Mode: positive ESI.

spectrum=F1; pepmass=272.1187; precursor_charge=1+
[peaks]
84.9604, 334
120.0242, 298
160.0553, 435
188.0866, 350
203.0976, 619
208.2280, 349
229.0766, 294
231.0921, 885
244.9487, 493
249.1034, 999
Not annotated. Retention time: 2.5 min. CE 55.

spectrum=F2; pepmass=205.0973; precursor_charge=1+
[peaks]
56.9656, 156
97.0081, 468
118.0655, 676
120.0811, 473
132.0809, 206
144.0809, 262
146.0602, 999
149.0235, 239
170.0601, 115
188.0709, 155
C11H13N2O2+; most likely C11H12N2O2 as [M+H]+. No structure assigned. Confidence 0.75. Retention time: 2.6 min. CE 55.
Fragment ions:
118.0655 C8H8N+ (loss of C3H5NO2)
120.0811 C8H10N+ (loss of C3H3NO2)
132.0809 C9H10N+ (loss of C2H3NO2)
144.0809 C10H10N+ (loss of CH3NO2)
146.0602 C9H8NO+ (loss of C2H5NO)
170.0601 C11H8NO+ (loss of H2O + NH3)
188.0709 C11H10NO2+ (loss of NH3)

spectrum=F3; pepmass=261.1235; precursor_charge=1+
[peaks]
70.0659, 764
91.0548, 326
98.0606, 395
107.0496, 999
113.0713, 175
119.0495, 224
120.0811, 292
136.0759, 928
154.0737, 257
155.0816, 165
[M+H]+ of C14H16N2O3: cyclo(tyrosyl-prolyl), O=C1NC(Cc2ccc(O)cc2)C(=O)N2CCCC12, or an isomer much like it. Class: Carboxylic acids and derivatives. Confidence 0.97. Retention time: 2.6 min. CE 55.
Chance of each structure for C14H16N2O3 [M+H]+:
cyclo(tyrosyl-prolyl), O=C1NC(Cc2ccc(O)cc2)C(=O)N2CCCC12 (97%)
something else (3%)
Fragment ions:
70.0659 C4H8N+
91.0548 C7H7+
98.0606 C5H8NO+
107.0496 C7H7O+
113.0713 C5H9N2O+
119.0495 C8H7O+
120.0811 C8H10N+
136.0759 C8H10NO+
154.0737 C7H10N2O2+•
155.0816 C7H11N2O2+

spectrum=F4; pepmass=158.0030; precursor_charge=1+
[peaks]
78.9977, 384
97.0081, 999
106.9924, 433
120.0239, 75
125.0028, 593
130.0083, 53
Not annotated. Retention time: 2.7 min. CE 55.

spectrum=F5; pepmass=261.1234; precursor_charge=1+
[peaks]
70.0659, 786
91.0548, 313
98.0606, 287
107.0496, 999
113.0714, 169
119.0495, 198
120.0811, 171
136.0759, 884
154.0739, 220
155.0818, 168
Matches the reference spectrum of cyclo(tyrosyl-prolyl). Formula C14H16N2O3, ion [M+H]+, structure C1(Cc2ccc(O)cc2)N=C(O)C2CCCN2C1=O. Retention time: 2.8 min. CE 55.
Fragment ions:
70.0659 C4H8N+ pyrrolinium (proline/pyrrolidine immonium)
91.0548 C7H7+ benzyl/tropylium
98.0606 C5H8NO+
107.0496 C7H7O+ hydroxybenzyl
113.0714 C5H9N2O+
119.0495 C8H7O+
136.0759 C8H10NO+ tyrosine immonium
154.0739 C7H10N2O2+•
155.0818 C7H11N2O2+ (piece *C1N=C(O)C2CCCN2C1=O)

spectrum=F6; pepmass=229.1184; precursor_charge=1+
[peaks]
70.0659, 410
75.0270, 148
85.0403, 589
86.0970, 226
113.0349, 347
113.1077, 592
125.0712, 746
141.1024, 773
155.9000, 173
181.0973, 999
C10H17N2O4+; most likely C10H16N2O4 as [M+H]+. No structure assigned. Class: Carboxylic acids and derivatives. Confidence 0.97. Retention time: 2.8 min. CE 55.
Fragment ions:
70.0659 C4H8N+
85.0403 C3H5N2O+
86.0970 C5H12N+
113.0349 C4H5N2O2+
113.1077 C6H13N2+
125.0712 C6H9N2O+
141.1024 C7H13N2O+ (loss of C3H4O3)
181.0973 C9H13N2O2+ (loss of CH4O2)

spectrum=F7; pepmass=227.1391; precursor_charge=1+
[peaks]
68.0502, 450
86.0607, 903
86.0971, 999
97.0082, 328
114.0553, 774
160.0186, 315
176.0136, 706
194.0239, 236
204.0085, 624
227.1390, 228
Ion formula C11H19N2O3+; adduct and structure open. Class: Carboxylic acids and derivatives. Confidence 1.00. Retention time: 2.8 min. CE 55.
Chance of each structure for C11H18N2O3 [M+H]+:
cyclo(L-Leu-L-4-Hyp), CC(C)CC1NC(=O)C2CC(O)CN2C1=O (22%)
cyclo(2-Hydroxy-Pro-Leu), CC(C)CC1NC(=O)C2(O)CCCN2C1=O (11%)
Staphyloamide A, CCC(C)C1NC(=O)C2(O)CCCN2C1=O (8%)
something else (59%)
Fragment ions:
68.0502 C4H6N+
86.0607 C4H8NO+
86.0971 C5H12N+
114.0553 C5H8NO2+
227.1390 precursor

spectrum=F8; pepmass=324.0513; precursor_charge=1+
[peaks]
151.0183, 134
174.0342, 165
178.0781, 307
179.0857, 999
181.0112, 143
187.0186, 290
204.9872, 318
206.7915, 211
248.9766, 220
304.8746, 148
No confident match or formula. Retention time: 2.9 min. CE 55.

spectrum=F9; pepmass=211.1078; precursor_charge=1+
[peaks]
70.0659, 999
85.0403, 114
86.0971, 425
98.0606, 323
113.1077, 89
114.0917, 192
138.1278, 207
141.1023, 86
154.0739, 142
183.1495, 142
C10H15N2O3+; most likely C10H14N2O3 as [M+H]+. No structure assigned. Class: Carboxylic acids and derivatives. Confidence 0.96. Retention time: 2.9 min. CE 55.
Chance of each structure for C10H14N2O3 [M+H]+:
Cyclic-Pro-hyp, O=C1C2CC(O)CN2C(=O)C2CCCN12 (18%)
something else (82%)
Fragment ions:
70.0659 C4H8N+
85.0403 C3H5N2O+
86.0971 C5H12N+
98.0606 C5H8NO+
113.1077 C6H13N2+ (loss of C4H2O3)
114.0917 C6H12NO+ (loss of C4H3NO2)
141.1023 C7H13N2O+ (loss of C3H2O2)
154.0739 C7H10N2O2+•

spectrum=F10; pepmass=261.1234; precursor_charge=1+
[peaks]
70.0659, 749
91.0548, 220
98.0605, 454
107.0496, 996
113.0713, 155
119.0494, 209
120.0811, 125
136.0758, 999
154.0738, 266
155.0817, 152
Level 2: cyclo(tyrosyl-prolyl) | C14H16N2O3 | [M+H]+ | O=C1C(Cc2ccc(O)cc2)N=C(O)C2CCCN12. Retention time: 3.0 min. CE 55.
Fragment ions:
70.0659 C4H8N+ pyrrolinium (proline/pyrrolidine immonium)
91.0548 C7H7+ benzyl/tropylium
98.0605 C5H8NO+
107.0496 C7H7O+ hydroxybenzyl
113.0713 C5H9N2O+
119.0494 C8H7O+
136.0758 C8H10NO+ tyrosine immonium
154.0738 C7H10N2O2+•
155.0817 C7H11N2O2+ (piece *C1N=C(O)C2CCCN2C1=O)

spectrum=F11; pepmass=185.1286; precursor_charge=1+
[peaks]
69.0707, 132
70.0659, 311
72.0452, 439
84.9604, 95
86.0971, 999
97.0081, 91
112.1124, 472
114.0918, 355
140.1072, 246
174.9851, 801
Ion formula C9H17N2O2+; adduct and structure open. Class: Carboxylic acids and derivatives. Confidence 0.98. Retention time: 3.0 min. CE 55.
Chance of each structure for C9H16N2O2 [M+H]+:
3-methyl-6-(2-methylpropyl)piperazine-2,5-dione, CC(C)CC1NC(=O)C(C)NC1=O (18%)
something else (82%)
Fragment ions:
69.0707 C5H9+
70.0659 C4H8N+
72.0452 C3H6NO+
86.0971 C5H12N+ (loss of C4H5NO2)
112.1124 C7H14N+ (loss of C2H3NO2)
114.0918 C6H12NO+ (loss of C3H5NO)
140.1072 C8H14NO+ (loss of CH3NO)

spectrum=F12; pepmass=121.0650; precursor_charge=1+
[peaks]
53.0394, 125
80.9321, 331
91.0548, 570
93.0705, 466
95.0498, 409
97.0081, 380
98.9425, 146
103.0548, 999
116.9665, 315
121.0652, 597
Ion formula C8H9O+; adduct and structure open. Class: Benzene and substituted derivatives. Confidence 0.99. Retention time: 3.1 min. CE 55.
Fragment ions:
53.0394 C4H5+ (loss of C4H4O)
91.0548 C7H7+ (loss of CH2O)
93.0705 C7H9+ (loss of CO)
95.0498 C6H7O+ (loss of C2H2)
103.0548 C8H7+ (loss of H2O)
121.0652 precursor

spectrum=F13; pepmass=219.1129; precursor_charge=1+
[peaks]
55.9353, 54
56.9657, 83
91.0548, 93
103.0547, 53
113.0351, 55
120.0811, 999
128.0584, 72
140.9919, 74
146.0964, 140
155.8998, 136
C12H15N2O2+; most likely C12H14N2O2 as [M+H]+. No structure assigned. Class: Carboxylic acids and derivatives. Confidence 0.93. Retention time: 3.1 min. CE 55.
Chance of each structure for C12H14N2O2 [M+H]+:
Cyclo(L-Phe-Ala), CC1NC(=O)C(Cc2ccccc2)NC1=O (45%)
something else (55%)
Fragment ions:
91.0548 C7H7+
103.0547 C8H7+
113.0351 C4H5N2O2+
120.0811 C8H10N+ (loss of C4H5NO2)
146.0964 C10H12N+ (loss of C2H3NO2)

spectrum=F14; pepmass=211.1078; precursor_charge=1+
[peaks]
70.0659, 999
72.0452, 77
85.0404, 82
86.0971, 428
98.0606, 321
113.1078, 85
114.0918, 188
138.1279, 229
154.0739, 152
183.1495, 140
C10H15N2O3+; most likely C10H14N2O3 as [M+H]+. No structure assigned. Class: Carboxylic acids and derivatives. Confidence 0.96. Retention time: 3.1 min. CE 55.
Chance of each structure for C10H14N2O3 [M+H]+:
Cyclic-Pro-hyp, O=C1C2CC(O)CN2C(=O)C2CCCN12 (18%)
something else (82%)
Fragment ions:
70.0659 C4H8N+
72.0452 C3H6NO+
85.0404 C3H5N2O+
86.0971 C5H12N+
98.0606 C5H8NO+
113.1078 C6H13N2+ (loss of C4H2O3)
114.0918 C6H12NO+ (loss of C4H3NO2)
154.0739 C7H10N2O2+•

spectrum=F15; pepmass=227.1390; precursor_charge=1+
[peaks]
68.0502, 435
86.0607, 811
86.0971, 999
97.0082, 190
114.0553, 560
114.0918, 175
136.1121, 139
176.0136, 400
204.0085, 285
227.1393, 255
Formula C11H18N2O3, ion [M+H]+. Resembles cyclo(L-Leu-L-4-Hyp) (CC(C)CC1NC(=O)C2CC(O)CN2C1=O) but not peak for peak; possibly an isomer. Class: Carboxylic acids and derivatives. Retention time: 3.2 min. CE 55.
Fragment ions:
68.0502 C4H6N+
86.0607 C4H8NO+
86.0971 C5H12N+
114.0553 C5H8NO2+
114.0918 C6H12NO+
136.1121 C9H14N+ (loss of C2H5NO3)
227.1393 precursor

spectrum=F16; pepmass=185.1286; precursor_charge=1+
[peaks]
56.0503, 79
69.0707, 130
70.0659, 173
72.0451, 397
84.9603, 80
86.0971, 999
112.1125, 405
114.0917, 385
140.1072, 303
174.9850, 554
Ion formula C9H17N2O2+; adduct and structure open. Class: Carboxylic acids and derivatives. Confidence 0.98. Retention time: 3.2 min. CE 55.
Chance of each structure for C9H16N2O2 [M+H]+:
3-methyl-6-(2-methylpropyl)piperazine-2,5-dione, CC(C)CC1NC(=O)C(C)NC1=O (18%)
something else (82%)
Fragment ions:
56.0503 C3H6N+
69.0707 C5H9+
70.0659 C4H8N+
72.0451 C3H6NO+
86.0971 C5H12N+ (loss of C4H5NO2)
112.1125 C7H14N+ (loss of C2H3NO2)
114.0917 C6H12NO+ (loss of C3H5NO)
140.1072 C8H14NO+ (loss of CH3NO)

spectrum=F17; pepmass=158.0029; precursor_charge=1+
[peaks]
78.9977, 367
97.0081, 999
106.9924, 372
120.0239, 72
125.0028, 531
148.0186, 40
No annotation. Retention time: 3.2 min. CE 55.

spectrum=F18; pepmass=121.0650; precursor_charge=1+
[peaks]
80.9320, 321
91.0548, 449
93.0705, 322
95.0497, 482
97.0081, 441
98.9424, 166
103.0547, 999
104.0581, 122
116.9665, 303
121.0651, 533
Ion formula C8H9O+; adduct and structure open. Class: Benzene and substituted derivatives. Confidence 0.99. Retention time: 3.3 min. CE 55.
Fragment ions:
91.0548 C7H7+ (loss of CH2O)
93.0705 C7H9+ (loss of CO)
95.0497 C6H7O+ (loss of C2H2)
103.0547 C8H7+ (loss of H2O)
121.0651 precursor

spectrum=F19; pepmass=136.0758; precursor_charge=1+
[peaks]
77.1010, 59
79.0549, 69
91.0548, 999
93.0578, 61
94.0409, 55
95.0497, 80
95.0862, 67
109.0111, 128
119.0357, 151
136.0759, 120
Ion formula C8H10NO+; adduct and structure open. Confidence 1.00. Retention time: 3.3 min. CE 55.
Fragment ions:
79.0549 C6H7+ (loss of C2H3NO)
91.0548 C7H7+ (loss of CH3NO)
95.0497 C6H7O+ (loss of C2H3N)
136.0759 precursor

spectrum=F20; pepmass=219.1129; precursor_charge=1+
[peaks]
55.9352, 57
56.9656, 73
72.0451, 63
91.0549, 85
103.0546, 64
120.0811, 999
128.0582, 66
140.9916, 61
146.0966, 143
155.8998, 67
C12H15N2O2+; most likely C12H14N2O2 as [M+H]+. No structure assigned. Class: Carboxylic acids and derivatives. Confidence 0.93. Retention time: 3.3 min. CE 55.
Chance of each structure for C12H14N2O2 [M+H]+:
Cyclo(L-Phe-Ala), CC1NC(=O)C(Cc2ccccc2)NC1=O (45%)
something else (55%)
Fragment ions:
72.0451 C3H6NO+
91.0549 C7H7+
103.0546 C8H7+
120.0811 C8H10N+ (loss of C4H5NO2)
146.0966 C10H12N+ (loss of C2H3NO2)

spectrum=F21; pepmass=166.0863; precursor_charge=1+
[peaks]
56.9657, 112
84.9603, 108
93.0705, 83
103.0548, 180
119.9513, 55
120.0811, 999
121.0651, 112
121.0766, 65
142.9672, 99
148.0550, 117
Ion formula C9H12NO2+; adduct and structure open. Confidence 1.00. Retention time: 3.3 min. CE 55.
Chance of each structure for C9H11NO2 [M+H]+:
Phenylalanine, NC(Cc1ccccc1)C(=O)O (15%)
something else (85%)
Fragment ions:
93.0705 C7H9+ (loss of C2H3NO2)
103.0548 C8H7+ (loss of CH5NO2)
120.0811 C8H10N+ (loss of CH2O2)
121.0651 C8H9O+ (loss of CH3NO)

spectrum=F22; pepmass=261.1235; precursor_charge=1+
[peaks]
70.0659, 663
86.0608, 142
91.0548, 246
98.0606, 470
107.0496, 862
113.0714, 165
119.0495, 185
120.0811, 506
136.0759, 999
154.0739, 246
C14H16N2O3, [M+H]+: cyclo(tyrosyl-prolyl) or an isomer (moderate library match). O=C1C(Cc2ccc(O)cc2)N=C(O)C2CCCN12. Compound class: Organic acids and derivatives / Carboxylic acids and derivatives. Retention time: 3.3 min. CE 55.
Fragment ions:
70.0659 C4H8N+
91.0548 C7H7+
98.0606 C5H8NO+
107.0496 C7H7O+
113.0714 C5H9N2O+
119.0495 C8H7O+
136.0759 C8H10NO+
154.0739 C7H10N2O2+•

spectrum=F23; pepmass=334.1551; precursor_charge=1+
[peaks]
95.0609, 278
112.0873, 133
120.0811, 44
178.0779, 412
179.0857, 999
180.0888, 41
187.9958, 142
C20H20N3O2+; most likely C20H19N3O2 as [M+H]+. No structure assigned. Class: Fluorenes. Confidence 0.97. Retention time: 3.4 min. CE 55.
Chance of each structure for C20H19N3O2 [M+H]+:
O=C(NCCc1cnc[nH]1)OCC1c2ccccc2-c2ccccc21 (30%)
something else (70%)
Fragment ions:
95.0609 C5H7N2+
112.0873 C5H10N3+
120.0811 C8H10N+
178.0779 C14H10+•
179.0857 C14H11+

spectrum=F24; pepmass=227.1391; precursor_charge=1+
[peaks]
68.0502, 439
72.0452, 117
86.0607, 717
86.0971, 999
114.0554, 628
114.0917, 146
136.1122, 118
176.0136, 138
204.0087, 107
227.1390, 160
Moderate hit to cyclo(L-Leu-L-4-Hyp), CC(C)CC1NC(=O)C2CC(O)CN2C1=O; C11H18N2O3 as [M+H]+. The formula is firmer than the structure. Belongs to Organic acids and derivatives / Carboxylic acids and derivatives. Retention time: 3.4 min. CE 55.
Fragment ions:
68.0502 C4H6N+
72.0452 C3H6NO+
86.0607 C4H8NO+
86.0971 C5H12N+
114.0554 C5H8NO2+
114.0917 C6H12NO+
136.1122 C9H14N+ (loss of C2H5NO3)
227.1390 precursor

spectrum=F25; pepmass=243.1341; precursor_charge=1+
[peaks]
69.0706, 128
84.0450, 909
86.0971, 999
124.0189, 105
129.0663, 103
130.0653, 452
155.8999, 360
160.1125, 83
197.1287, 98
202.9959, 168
Ion formula C11H19N2O4+; adduct and structure open. Class: Carboxylic acids and derivatives. Confidence 1.00. Retention time: 3.4 min. CE 55.
Fragment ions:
69.0706 C5H9+
84.0450 C4H6NO+
86.0971 C5H12N+
129.0663 C5H9N2O2+
130.0653 C9H8N+
197.1287 C10H17N2O2+ (loss of CH2O2)

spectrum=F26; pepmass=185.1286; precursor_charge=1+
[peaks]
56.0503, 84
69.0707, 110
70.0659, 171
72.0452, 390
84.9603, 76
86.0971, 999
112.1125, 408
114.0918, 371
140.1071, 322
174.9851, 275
Ion formula C9H17N2O2+; adduct and structure open. Class: Carboxylic acids and derivatives. Confidence 0.98. Retention time: 3.4 min. CE 55.
Chance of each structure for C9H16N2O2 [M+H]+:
3-methyl-6-(2-methylpropyl)piperazine-2,5-dione, CC(C)CC1NC(=O)C(C)NC1=O (18%)
something else (82%)
Fragment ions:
56.0503 C3H6N+
69.0707 C5H9+
70.0659 C4H8N+
72.0452 C3H6NO+
86.0971 C5H12N+ (loss of C4H5NO2)
112.1125 C7H14N+ (loss of C2H3NO2)
114.0918 C6H12NO+ (loss of C3H5NO)
140.1071 C8H14NO+ (loss of CH3NO)

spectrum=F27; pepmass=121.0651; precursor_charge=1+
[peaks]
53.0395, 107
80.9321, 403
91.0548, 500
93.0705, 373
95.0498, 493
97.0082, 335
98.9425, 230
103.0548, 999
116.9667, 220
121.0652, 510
Ion formula C8H9O+; adduct and structure open. Class: Benzene and substituted derivatives. Confidence 0.99. Retention time: 3.4 min. CE 55.
Fragment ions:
53.0395 C4H5+ (loss of C4H4O)
91.0548 C7H7+ (loss of CH2O)
93.0705 C7H9+ (loss of CO)
95.0498 C6H7O+ (loss of C2H2)
103.0548 C8H7+ (loss of H2O)
121.0652 precursor

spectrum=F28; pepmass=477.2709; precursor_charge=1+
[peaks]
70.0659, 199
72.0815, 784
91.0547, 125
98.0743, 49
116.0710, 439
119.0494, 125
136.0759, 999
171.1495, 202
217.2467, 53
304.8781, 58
C24H37N4O6+; most likely C24H36N4O6 as [M+H]+. No structure assigned. Confidence 0.98. Retention time: 3.4 min. CE 55.
Chance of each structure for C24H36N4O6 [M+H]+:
CC(C)C(N)C(=O)NC(C(=O)NC(Cc1ccc(O)cc1)C(=O)N1CCCC1C(=O)O)C(C)C (in silico) (12%)
something else (88%)
Fragment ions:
70.0659 C4H8N+
72.0815 C4H10N+
91.0547 C7H7+
116.0710 C5H10NO2+
119.0494 C8H7O+
136.0759 C8H10NO+
171.1495 C9H19N2O+

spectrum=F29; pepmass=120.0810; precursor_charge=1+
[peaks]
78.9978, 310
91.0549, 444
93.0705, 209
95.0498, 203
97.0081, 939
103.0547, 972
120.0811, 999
Ion formula C8H10N+; adduct and structure open. Confidence 1.00. Retention time: 3.5 min. CE 55.
Fragment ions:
91.0549 C7H7+ (loss of CH3N)
93.0705 C7H9+ (loss of HCN)
103.0547 C8H7+ (loss of NH3)
120.0811 precursor

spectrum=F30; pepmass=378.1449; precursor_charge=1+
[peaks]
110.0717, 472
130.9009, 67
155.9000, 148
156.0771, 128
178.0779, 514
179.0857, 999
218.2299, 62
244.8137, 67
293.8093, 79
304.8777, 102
C21H20N3O4+; most likely C21H19N3O4 as [M+H]+. No structure assigned. Confidence 0.93. Retention time: 3.5 min. CE 55.
Chance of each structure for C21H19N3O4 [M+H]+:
O=C(NC(Cc1cnc[nH]1)C(=O)O)OCC1c2ccccc2-c2ccccc21 (53%)
NC(Cc1cnc[nH]1)(C(=O)O)C(=O)OCC1c2ccccc2-c2ccccc21 (4%)
O=C(NC(Cc1ccn[nH]1)C(=O)O)OCC1c2ccccc2-c2ccccc21 (4%)
O=C(NC(Cn1cccn1)C(=O)O)OCC1c2ccccc2-c2ccccc21 (3%)
something else (36%)
Fragment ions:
110.0717 C5H8N3+
156.0771 C6H10N3O2+
178.0779 C14H10+•
179.0857 C14H11+

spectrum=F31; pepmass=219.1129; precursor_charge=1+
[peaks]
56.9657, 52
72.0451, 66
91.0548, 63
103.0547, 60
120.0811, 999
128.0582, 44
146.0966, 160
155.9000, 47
C12H15N2O2+; most likely C12H14N2O2 as [M+H]+. No structure assigned. Class: Carboxylic acids and derivatives. Confidence 0.95. Retention time: 3.5 min. CE 55.
Chance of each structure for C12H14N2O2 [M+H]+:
Cyclo(L-Phe-Ala), CC1NC(=O)C(Cc2ccccc2)NC1=O (45%)
something else (55%)
Fragment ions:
72.0451 C3H6NO+
91.0548 C7H7+
103.0547 C8H7+
120.0811 C8H10N+ (loss of C4H5NO2)
146.0966 C10H12N+ (loss of C2H3NO2)

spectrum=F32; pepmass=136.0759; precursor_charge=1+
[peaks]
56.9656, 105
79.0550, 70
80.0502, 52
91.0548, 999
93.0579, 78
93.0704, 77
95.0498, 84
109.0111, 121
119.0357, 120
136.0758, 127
Ion formula C8H10NO+; adduct and structure open. Confidence 0.99. Retention time: 3.5 min. CE 55.
Fragment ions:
79.0550 C6H7+ (loss of C2H3NO)
80.0502 C5H6N+ (loss of C3H4O)
91.0548 C7H7+ (loss of CH3NO)
93.0704 C7H9+ (loss of HNCO)
95.0498 C6H7O+ (loss of C2H3N)
136.0758 precursor

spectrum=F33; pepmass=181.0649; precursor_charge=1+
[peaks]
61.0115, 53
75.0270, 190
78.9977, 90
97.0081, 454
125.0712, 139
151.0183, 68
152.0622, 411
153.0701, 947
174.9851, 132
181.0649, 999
Ion formula C13H9O+; adduct and structure open. Confidence 0.94. Retention time: 3.5 min. CE 55.
Chance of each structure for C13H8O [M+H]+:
Fluorenone, O=C1c2ccccc2-c2ccccc21 (34%)
something else (66%)
Fragment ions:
152.0622 C12H8+•
153.0701 C12H9+ (loss of CO)
181.0649 precursor

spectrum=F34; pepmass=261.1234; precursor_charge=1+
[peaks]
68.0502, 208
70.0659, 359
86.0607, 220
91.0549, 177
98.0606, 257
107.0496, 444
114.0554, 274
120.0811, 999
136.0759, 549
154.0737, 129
C14H17N2O3+; most likely C14H16N2O3 as [M+H]+. No structure assigned. Class: Carboxylic acids and derivatives. Confidence 0.92. Retention time: 3.5 min. CE 55.
Chance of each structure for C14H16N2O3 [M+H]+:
cyclo(Phe-4-Hyp), O=C1C(Cc2ccccc2)N=C(O)C2CC(O)CN12 (30%)
cyclo(tyrosyl-prolyl), O=C1NC(Cc2ccc(O)cc2)C(=O)N2CCCC12 (27%)
cyclo(-L-Phe-D-6-Hyp), O=C1C(Cc2ccccc2)N=C(O)C2(O)CCCN12 (9%)
O=C1NC(Cc2ccccc2)C(=O)N2CCC(O)C12 (3%)
something else (31%)
Fragment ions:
68.0502 C4H6N+
70.0659 C4H8N+
86.0607 C4H8NO+
91.0549 C7H7+
98.0606 C5H8NO+
107.0496 C7H7O+
114.0554 C5H8NO2+
120.0811 C8H10N+
136.0759 C8H10NO+
154.0737 C7H10N2O2+•

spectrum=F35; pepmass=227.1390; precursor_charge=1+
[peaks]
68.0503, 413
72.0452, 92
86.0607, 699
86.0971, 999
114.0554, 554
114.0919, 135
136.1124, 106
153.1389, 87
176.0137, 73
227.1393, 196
Level 3: C11H18N2O3 | [M+H]+ | cyclo(L-Leu-L-4-Hyp) or isomer | C(C)(C)CC1NC(=O)C2CC(O)CN2C1=O. Retention time: 3.5 min. CE 55.
Fragment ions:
68.0503 C4H6N+
72.0452 C3H6NO+
86.0607 C4H8NO+
86.0971 C5H12N+
114.0554 C5H8NO2+
114.0919 C6H12NO+
136.1124 C9H14N+ (loss of C2H5NO3)
153.1389 C9H17N2+ (loss of C2H2O3)
227.1393 precursor

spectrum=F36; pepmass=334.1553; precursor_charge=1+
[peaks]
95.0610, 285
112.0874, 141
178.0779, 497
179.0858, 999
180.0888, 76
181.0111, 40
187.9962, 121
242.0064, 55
C20H20N3O2+; most likely C20H19N3O2 as [M+H]+. No structure assigned. Class: Fluorenes. Confidence 0.96. Retention time: 3.6 min. CE 55.
Chance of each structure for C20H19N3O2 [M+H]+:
O=C(NCCc1cnc[nH]1)OCC1c2ccccc2-c2ccccc21 (30%)
something else (70%)
Fragment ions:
95.0610 C5H7N2+
112.0874 C5H10N3+
178.0779 C14H10+•
179.0858 C14H11+

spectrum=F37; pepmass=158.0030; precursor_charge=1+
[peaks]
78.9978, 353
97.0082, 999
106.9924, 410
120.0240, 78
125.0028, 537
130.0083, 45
Unassigned. Retention time: 3.6 min. CE 55.

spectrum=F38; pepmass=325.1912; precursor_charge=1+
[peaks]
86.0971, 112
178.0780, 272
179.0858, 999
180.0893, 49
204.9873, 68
Ion formula C20H25N2O2+; adduct and structure open. Class: Fluorenes. Confidence 1.00. Retention time: 3.6 min. CE 55.
Fragment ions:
86.0971 C5H12N+
178.0780 C14H10+•
179.0858 C14H11+

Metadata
Organism or sample type: Bacteroides thetaiotaomicron
MS platform: Thermo Q-Exactive HF
Preparation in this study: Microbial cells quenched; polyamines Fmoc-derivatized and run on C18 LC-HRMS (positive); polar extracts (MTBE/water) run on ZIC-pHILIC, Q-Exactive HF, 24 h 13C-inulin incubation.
Sample: material: microbial cells; time: 24 h; strain: ATCC 29148; method: Fmoc-derivatization-LC-HRMS; treatment: 13C-labelled inulin tracer
Dataset: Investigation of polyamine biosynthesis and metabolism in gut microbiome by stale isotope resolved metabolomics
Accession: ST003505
